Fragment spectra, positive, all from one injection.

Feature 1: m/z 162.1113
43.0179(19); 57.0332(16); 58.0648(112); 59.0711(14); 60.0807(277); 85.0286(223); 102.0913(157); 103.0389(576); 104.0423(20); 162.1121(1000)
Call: The ion is C7H16NO3+. Class: Organonitrogen compounds. tR 0.4 min.
Peak formulas, by exact mass: 58.0648 C3H8N+; 60.0807 C3H10N+; 85.0286 C4H5O2+; 102.0913 C5H12NO+; 103.0389 C4H7O3+; 162.1121 C7H16NO3+ (precursor)

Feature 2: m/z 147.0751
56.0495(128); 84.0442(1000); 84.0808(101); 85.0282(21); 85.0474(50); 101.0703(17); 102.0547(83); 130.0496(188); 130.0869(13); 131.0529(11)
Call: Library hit: Glutamine; C5H10N2O3; [M+H]+; NC(=O)CCC(N)C(=O)O. Compound class: Carboxylic acids and derivatives. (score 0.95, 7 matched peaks). tR 0.4 min.
Peak formulas, by exact mass: 56.0495 C3H6N+; 84.0442 C4H6NO+; 85.0282 C4H5O2+; 101.0703 C4H9N2O+; 102.0547 C4H8NO2+; 130.0496 C5H8NO3+

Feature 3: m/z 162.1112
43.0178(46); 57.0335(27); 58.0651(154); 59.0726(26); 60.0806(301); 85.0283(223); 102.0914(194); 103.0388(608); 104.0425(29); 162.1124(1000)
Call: The ion is C7H16NO3+. Class: Organonitrogen compounds. tR 0.4 min.
Peak formulas, by exact mass: 43.0178 C2H3O+; 57.0335 C3H5O+; 58.0651 C3H8N+; 60.0806 C3H10N+; 85.0283 C4H5O2+; 102.0914 C5H12NO+; 103.0388 C4H7O3+; 162.1124 C7H16NO3+ (precursor)

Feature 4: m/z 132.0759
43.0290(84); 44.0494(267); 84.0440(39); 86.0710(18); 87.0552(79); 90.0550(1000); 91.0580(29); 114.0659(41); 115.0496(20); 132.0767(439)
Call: Likely formula C4H9N3O2 ([M+H]+, ion C4H10N3O2+). Class: Carboxylic acids and derivatives. tR 0.5 min.
Possible structures for C4H9N3O2 [M+H]+ (probability): Creatine, CN(CC(=O)O)C(=N)N (0.42); other (0.58)
Peak formulas, by exact mass: 44.0494 C2H6N+; 87.0552 C3H7N2O+; 90.0550 C3H8NO2+; 114.0659 C4H8N3O+; 132.0767 C4H10N3O2+ (precursor)

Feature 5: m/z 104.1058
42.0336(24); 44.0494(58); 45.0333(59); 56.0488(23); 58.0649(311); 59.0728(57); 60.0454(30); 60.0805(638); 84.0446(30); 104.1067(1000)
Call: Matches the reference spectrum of Choline. Formula C5H14NO, ion [M]+, structure C[N+](C)(C)CCO. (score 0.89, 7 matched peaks). tR 0.5 min.
Peak formulas, by exact mass: 42.0336 C2H4N+; 44.0494 C2H6N+; 45.0333 C2H5O+; 56.0488 C3H6N+; 58.0649 C3H8N+ dimethyliminium; 60.0805 C3H10N+ protonated trimethylamine; 104.1067 C5H14NO+ (precursor)

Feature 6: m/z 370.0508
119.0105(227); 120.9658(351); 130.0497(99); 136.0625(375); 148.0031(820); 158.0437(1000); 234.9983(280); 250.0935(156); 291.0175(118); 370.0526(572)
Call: Tentative: adenosine 5'-monophosphate (C10H14N5O7P, [M+Na]+), c1nc2c(N)ncnc2n1C1OC(COP(=O)(O)O)C(O)C1O, or a close isomer. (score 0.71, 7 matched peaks). tR 0.6 min.
Peak formulas, by exact mass: 119.0105 C5H4NaO2+; 370.0526 C10H14N5NaO7P+ (precursor)

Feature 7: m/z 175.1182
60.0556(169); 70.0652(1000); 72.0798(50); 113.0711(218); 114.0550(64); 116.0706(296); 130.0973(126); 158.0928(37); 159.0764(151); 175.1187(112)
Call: C6H14N4O2, seen as [M+H]+. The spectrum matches Arginine, N=C(N)NCCCC(N)C(=O)O (MSI level 2). (Carboxylic acids and derivatives). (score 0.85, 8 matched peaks). tR 0.6 min.
Peak formulas, by exact mass: 70.0652 C4H8N+; 72.0798 C4H10N+; 116.0706 C5H10NO2+ from *CCCC(N)C(=O)O; 130.0973 C5H12N3O+; 158.0928 C6H12N3O2+; 175.1187 C6H15N4O2+ (precursor)

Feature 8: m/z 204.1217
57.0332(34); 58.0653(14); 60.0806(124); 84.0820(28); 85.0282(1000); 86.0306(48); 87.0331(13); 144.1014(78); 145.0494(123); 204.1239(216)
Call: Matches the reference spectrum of Acetylcarnitine. Formula C9H18NO4, ion [M]+, structure CC(=O)OC(CC(=O)O)C[N+](C)(C)C. Lipid shorthand: CAR 2:0. (Lipids and lipid-like molecules > Fatty Acyls). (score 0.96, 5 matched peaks). tR 0.6 min.
Peak formulas, by exact mass: 60.0806 C3H10N+ protonated trimethylamine; 85.0282 C4H5O2+ acylcarnitine marker; 144.1014 C7H14NO2+; 145.0494 C6H9O4+ from *CC(CC(=O)O)OC(C)=O; 204.1239 C9H18NO4+ (precursor)

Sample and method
Source: Mus musculus
Instrument: impact II
Preparation in this study: 10 mg tissue extracted with acetonitrile:methanol:water 2:2:1, dried, resuspended in acetonitrile-water 1:1; RP C18 UHPLC (BEH C18) on Bruker Impact II QTOF, positive mode.
Method: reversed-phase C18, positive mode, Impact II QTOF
Title: Analysis of dietary 13C6 isotope tracing through untargeted metabolomics - Reversephasepositive part
Repository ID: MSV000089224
